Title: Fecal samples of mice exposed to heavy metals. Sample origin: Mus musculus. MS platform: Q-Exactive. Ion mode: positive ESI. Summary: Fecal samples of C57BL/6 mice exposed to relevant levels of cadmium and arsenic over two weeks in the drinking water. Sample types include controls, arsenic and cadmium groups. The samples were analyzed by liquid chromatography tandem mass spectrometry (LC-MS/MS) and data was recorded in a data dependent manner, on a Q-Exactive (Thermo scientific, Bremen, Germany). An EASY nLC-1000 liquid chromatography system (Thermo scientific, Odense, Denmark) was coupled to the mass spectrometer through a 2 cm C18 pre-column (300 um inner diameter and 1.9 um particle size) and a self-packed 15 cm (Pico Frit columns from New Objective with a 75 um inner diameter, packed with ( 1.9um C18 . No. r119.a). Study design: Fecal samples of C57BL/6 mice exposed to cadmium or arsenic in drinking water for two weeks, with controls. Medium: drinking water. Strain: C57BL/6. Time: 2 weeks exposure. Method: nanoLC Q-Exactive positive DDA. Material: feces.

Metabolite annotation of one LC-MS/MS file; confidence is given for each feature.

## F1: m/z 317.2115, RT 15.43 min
243.2110 100 C18H27+ loss of C2H2O3
135.1171 17 C10H15+
95.0862 13 C7H11+
81.0706 12 C6H9+
271.2061 9 C19H27O+ loss of CH2O2
147.1171 8 C11H15+
161.1328 8 C12H17+
121.1015 8 C9H13+
107.0861 8 C8H11+
109.1018 6 C8H13+
ID: Ion formula C20H29O3+; adduct and structure open.

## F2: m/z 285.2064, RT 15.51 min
249.1853 100 C16H25O2+ loss of 2 H2O
121.1016 87 C9H13+
93.0704 43 C7H9+
107.0861 38 C8H11+
135.1171 36 C10H15+
95.0861 34 C7H11+
137.0964 31 C9H13O+
133.1015 31 C10H13+
81.0706 28 C6H9+
213.1638 28 C16H21+ loss of H8O4
ID: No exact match. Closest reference: FA 18:2;O3 ([M+H-H2O]+ 311.2217), shifted by -26.0157 (-C2H2). That gives C16H29O4+. The scaffold is a hypothesis.

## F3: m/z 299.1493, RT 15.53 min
135.0807 100 C9H11O+
69.0343 70 C4H5O+
129.0550 49 C6H9O3+
107.0859 44 C8H11+
280.2358 36
95.0861 34 C7H11+
81.0706 33 C6H9+
99.0811 33 C6H11O+
111.0444 28 C6H7O2+
109.1017 23 C8H13+
ID: Ion formula C15H23O6+; adduct and structure open. This ion alone may not settle the call.

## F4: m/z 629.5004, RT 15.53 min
279.2324 100 C18H31O2+
81.0706 30 C6H9+
95.0862 29 C7H11+
113.0965 27 C7H13O+
99.0809 25 C6H11O+
261.2215 15 C18H29O+
149.1328 15 C11H17+
85.1018 14 C6H13+
67.0551 14 C5H7+
133.1015 13 C10H13+
ID: Ion formula C36H69O8+; adduct and structure open.

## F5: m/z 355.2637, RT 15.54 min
355.2637 100 precursor
159.1168 36 C12H15+
81.0705 36 C6H9+
95.0860 34 C7H11+
145.1013 30 C11H13+
147.1173 28 C11H15+
107.0861 27 C8H11+
121.1017 27 C9H13+
161.1329 25 C12H17+
133.1016 23 C10H13+
ID: Tentative composition C24H35O2+.

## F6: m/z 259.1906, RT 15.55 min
155.1431 100 C10H19O+
95.0860 32 C7H11+
71.0863 32 C5H11+
81.0705 28 C6H9+
85.1018 19 C6H13+
57.0708 17 C4H9+
137.1326 10 C10H17+
241.1797 9 C14H25O3+ loss of H2O
69.0706 9 C5H9+
67.0550 8 C5H7+
ID: Ion C14H27O4+, likely [M+H]+ of C14H26O4; structure open.
Ranked candidates for C14H26O4 [M+H]+: CCCCCCCCCC(=O)CC(O)CC(=O)O (in silico) 0.17; something else 0.83

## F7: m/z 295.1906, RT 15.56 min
221.1177 100 C13H17O3+ loss of C4H10O
85.0291 86 C4H5O2+
277.2166 56
95.0861 52 C7H11+
121.1016 37 C9H13+
81.0706 36 C6H9+
109.1017 34 C8H13+
123.0809 32 C8H11O+
249.1850 30 C16H25O2+ loss of CH2O2
101.0239 29 C4H5O3+
ID: Ion formula C17H27O4+; adduct and structure open.

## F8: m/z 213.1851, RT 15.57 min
95.0862 100 C7H11+
81.0706 89 C6H9+
135.1172 80 C10H15+ loss of C3H10O2
121.1015 77
69.0707 69 C5H9+
97.1017 62 C7H13+
107.0860 60 C8H11+
93.0706 59 C7H9+
83.0863 58 C6H11+
109.1016 50 C8H13+
ID: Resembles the [M+H]+ spectrum of FA 14:1 (m/z 227.2006); the precursor differs by -CH2. Formula C13H24O2, [M+H]+. Likely change: one CH2 fewer (demethylated form or lower homolog). The link is tentative.

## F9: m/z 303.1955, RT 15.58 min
191.1071 100 C12H15O2+
151.0755 78 C9H11O2+
177.0915 31 C11H13O2+
95.0861 21 C7H11+
165.0911 19 C10H13O2+
163.0755 19 C10H11O2+
81.0708 17 C6H9+
109.1017 17 C8H13+
121.1016 16 C9H13+
303.1967 15 precursor
ID: Ion formula C19H27O3+; adduct and structure open.

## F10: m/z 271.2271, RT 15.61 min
95.0861 100 C7H11+
109.1016 56 C8H13+
81.0706 54 C6H9+
69.0708 42 C5H9+
83.0862 41 C6H11+
97.1018 39 C7H13+
111.1176 28 C8H15+
123.1172 27 C9H15+
57.0708 25 C4H9+
67.0551 23 C5H7+
ID: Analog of FA 18:2;O; mass difference -26.0157, -C2H2. Ion C16H31O3+, neutral C16H30O3. Reads as C2H2 fewer. The scaffold is a hypothesis.

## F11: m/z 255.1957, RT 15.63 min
121.1015 100 C9H13+
95.0862 82 C7H11+
123.0808 76 C8H11O+
97.0654 71 C6H9O+
81.0706 57 C6H9+
99.0810 46 C6H11O+
109.1017 45 C8H13+
135.1172 44 C10H15+
159.1171 44 C12H15+ loss of C3H12O3
69.0707 39 C5H9+
ID: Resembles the [M+H-H2O]+ spectrum of 8-hydroxy-8-(3-octyloxiran-2-yl)octanoic acid (CCCCCCCCC1OC1C(O)CCCCCCC(=O)O, m/z 297.2424); the precursor differs by -C3H6. That gives C15H27O3+. The formula is firmer than the structure.

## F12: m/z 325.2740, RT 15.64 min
95.0861 100 C7H11+
81.0706 93 C6H9+
111.0809 77 C7H11O+
83.0862 68 C6H11+
149.1327 66 C11H17+
109.1017 53 C8H13+
121.1015 52 C9H13+
123.1171 49 C9H15+
107.0860 48 C8H11+
69.0707 46 C5H9+
ID: Ion formula C20H37O3+; adduct and structure open.

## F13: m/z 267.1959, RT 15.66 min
109.1017 100 C8H13+
95.0862 63 C7H11+
123.1174 43 C9H15+
107.0861 40 C8H11+
249.1854 39 C16H25O2+ loss of H2O
135.1171 36 C10H15+
121.1017 35 C9H13+
83.0864 29 C6H11+
81.0706 27 C6H9+
93.0705 25 C7H9+
ID: Ion formula C16H27O3+; adduct and structure open.

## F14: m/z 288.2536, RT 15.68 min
106.0868 100 C4H12NO2+
88.0764 56 C4H10NO+
227.2011 23 C14H27O2+ loss of C2H7NO
70.0659 6 C4H8N+
95.0861 4 C7H11+
ID: Putatively Lauryl diethanolamide (C16H33NO3, [M+H]+): CCCCCCCCCCCC(=O)N(CCO)CCO Chain isomers are possible. (Lipids and lipid-like molecules > Fatty Acyls)

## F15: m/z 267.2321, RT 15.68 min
109.1017 100 C8H13+
95.0862 58 C7H11+
135.1172 40 C10H15+
123.1172 39 C9H15+
121.1016 34 C9H13+
107.0860 33 C8H11+
81.0705 27 C6H9+
83.0862 23 C6H11+
253.0408 23
69.0708 21 C5H9+
ID: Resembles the [M+H]+ spectrum of FA 18:1 (m/z 283.2632); the precursor differs by -CH4. That gives C17H30O2 ([M+H]+). The scaffold is a hypothesis.

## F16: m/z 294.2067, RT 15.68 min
121.1016 100 C9H13+
177.1640 82 C13H21+
219.1745 79 C15H23O+ loss of C2H5NO2
81.0706 56 C6H9+
201.1642 49 C15H21+ loss of C2H7NO3
95.0861 48 C7H11+
159.1172 46 C12H15+
109.1014 46 C8H13+
163.1120 38 C11H15O+
111.0446 35 C6H7O2+
ID: Ion formula C17H28NO3+; adduct and structure open.

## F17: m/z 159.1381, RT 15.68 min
89.0604 100
95.0861 95 C7H11+ loss of C2H8O2
103.0759 51 C5H11O2+ loss of C4H8
113.0602 44
99.0446 41
57.0708 38 C4H9+
81.0706 38 C6H9+ loss of C3H10O2
99.0810 34 C6H11O+ loss of C3H8O
131.0856 34
159.1381 32 precursor
ID: Ion C9H19O2+, likely [M+H]+ of C9H18O2; structure open.
Ranked candidates for C9H18O2 [M+H]+: Perlargonic acid, CCCCCCCCC(=O)O 0.15; 7-methyloctanoic acid, CC(C)CCCCCC(=O)O 0.14; 6-methyloctanoic acid, CCC(C)CCCCC(=O)O 0.08; 4-Methyl-octanoic Acid, CCCCC(C)CCC(=O)O 0.07; something else 0.56

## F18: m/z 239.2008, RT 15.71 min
109.1017 100 C8H13+
95.0861 85 C7H11+
81.0706 69 C6H9+
121.1019 53 C9H13+
195.1381 50 C12H19O2+ loss of C3H8
123.0810 47 C8H11O+
221.1540 43
83.0863 43 C6H11+
69.0708 41 C5H9+
161.1326 38 C12H17+ loss of C3H10O2
ID: Ion formula C15H27O2+; adduct and structure open.

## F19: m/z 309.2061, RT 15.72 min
291.1955 100 C18H27O3+ loss of H2O
273.1855 63 C18H25O2+ loss of 2 H2O
193.1231 53 C12H17O2+
95.0860 52 C7H11+
109.1017 36 C8H13+
123.0808 33 C8H11O+
137.0966 29 C9H13O+
81.0707 29 C6H9+
121.1017 28 C9H13+
245.1906 27 C17H25O+ loss of CH2O2 + H2O
ID: Ion formula C18H29O4+; adduct and structure open.

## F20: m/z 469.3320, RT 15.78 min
95.0862 100 C7H11+
109.1017 54 C8H13+
149.1331 50 C11H17+
135.1173 49 C10H15+
159.1172 47 C12H15+
107.0862 45 C8H11+
121.1017 44 C9H13+
189.1642 41 C14H21+
175.1490 41 C13H19+
119.0861 39 C9H11+
ID: Ion formula C30H45O4+; adduct and structure open. Class: Prenol lipids.

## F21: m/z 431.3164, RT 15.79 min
413.3057 100 C27H41O3+ loss of H2O
119.0858 21 C9H11+
107.0863 19 C8H11+
213.1637 18 C16H21+
145.1012 18 C11H13+
227.1785 17
255.2105 17 C19H27+
159.1171 16 C12H15+
95.0861 16 C7H11+
241.1955 13 C18H25+
ID: Ion formula C27H43O4+; adduct and structure open. Class: Steroids and steroid derivatives.

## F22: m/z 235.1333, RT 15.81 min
235.1333 100 precursor
95.0860 22 C7H11+
109.1017 17 C8H13+
121.1021 14 C9H13+
135.1169 13 C10H15+
93.0705 13 C7H9+
217.1956 12
175.1485 12
107.0861 12 C8H11+
161.1331 12 C12H17+ loss of C2H2O3
ID: The ion is best explained as C14H19O3+.

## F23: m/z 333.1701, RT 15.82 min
151.0757 100 C9H11O2+
333.1701 57 precursor
191.1070 21 C12H15O2+
195.0658 17 C10H11O4+
315.1598 14 C19H23O4+ loss of H2O
95.0862 11 C7H11+
81.0707 10 C6H9+
217.0865 7 C13H13O3+
279.2322 7
177.0918 7 C11H13O2+
ID: Ion formula C19H25O5+; adduct and structure open.

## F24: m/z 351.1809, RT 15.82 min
195.0656 100 C10H11O4+
333.1701 61 C19H25O5+ loss of H2O
315.1599 33 C19H23O4+ loss of 2 H2O
151.0756 28 C9H11O2+
177.0547 16 C10H9O3+
271.0608 15
165.0914 12 C10H13O2+
123.0807 10 C8H11O+
217.0856 8 C13H13O3+
95.0863 8 C7H11+
ID: Ion C19H27O6+, likely [M+H]+ of C19H26O6; structure open.

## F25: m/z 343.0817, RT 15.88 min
270.0529 100 C15H10O5+•
279.0660 18 C17H11O4+ loss of CH2O2 + H2O
105.0340 11 C7H5O+
297.0769 11 C17H13O5+ loss of CH2O2
95.0861 9
109.1017 8
281.0816 8 C17H13O4+ loss of CH2O3
81.0705 8 C6H9+
253.0874 7 C16H13O3+ loss of C2H2O4
269.0815 5 C16H13O4+ loss of C2H2O3
ID: Ion formula C18H15O7+; adduct and structure open.

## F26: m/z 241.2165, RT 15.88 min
163.1484 100 C12H19+ loss of C3H10O2
81.0707 47 C6H9+
121.1016 44 C9H13+
95.0860 43 C7H11+
109.1017 33 C8H13+
107.0860 29 C8H11+
181.1591 29 C12H21O+ loss of C3H8O
93.0705 28 C7H9+
123.1172 25 C9H15+
69.0707 23 C5H9+
ID: Ion C15H29O2+, likely [M+H]+ of C15H28O2; structure open. Class: Fatty Acyls.

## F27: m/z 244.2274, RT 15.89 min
191.1799 100 C14H23+ loss of 2 H2O + NH3
95.0862 50 C7H11+
227.2014 49 C14H27O2+ loss of NH3
151.1486 44 C11H19+ loss of C3H11NO2
121.1015 38 C9H13+
149.1328 36 C11H17+ loss of C3H13NO2
109.1017 32 C8H13+
123.1171 30 C9H15+
85.0658 29 C5H9O+
216.0658 26
ID: Ion formula C14H30NO2+; adduct and structure open.

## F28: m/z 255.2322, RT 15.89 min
95.0862 100 C7H11+
121.1014 84 C9H13+
81.0706 81 C6H9+
109.1017 71 C8H13+
69.0708 66 C5H9+
83.0863 60 C6H11+
123.0809 47 C8H11O+
135.1172 47 C10H15+
137.0970 46 C9H13O+
57.0708 43 C4H9+
ID: Ion formula C16H31O2+; adduct and structure open.

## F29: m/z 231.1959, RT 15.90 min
157.1226 100 C9H17O2+ loss of C4H10O
97.1018 71 C7H13+
139.1120 69
111.1173 57 C8H15+
69.0707 19 C5H9+
97.0653 14 C6H9O+
57.0708 13 C4H9+
121.1014 12 C9H13+
95.0862 8 C7H11+
101.0603 8 C5H9O2+
ID: Ion C13H27O3+, likely [M+H]+ of C13H26O3; structure open.

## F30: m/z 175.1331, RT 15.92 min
97.1017 100 C7H13+ loss of C2H6O3
111.1173 39 C8H15+ loss of CH2O2 + H2O
69.0707 31 C5H9+
139.1119 27 C9H15O+ loss of 2 H2O
157.1225 13 C9H17O2+ loss of H2O
97.0654 12 C6H9O+ loss of C3H10O2
57.0708 9 C4H9+
55.0551 9 C4H7+
59.0501 8 C3H7O+
121.1015 8 C9H13+ loss of 3 H2O
ID: Ion C9H19O3+, likely [M+H]+ of C9H18O3; structure open.
Ranked candidates for C9H18O3 [M+H]+: Nonanoic acid, 3-hydroxy-, (S)-, CCCCCCC(O)CC(=O)O 0.06; 3-hydroxy-4-methyloctanoic acid, CCCCC(C)C(O)CC(=O)O 0.05; something else 0.89
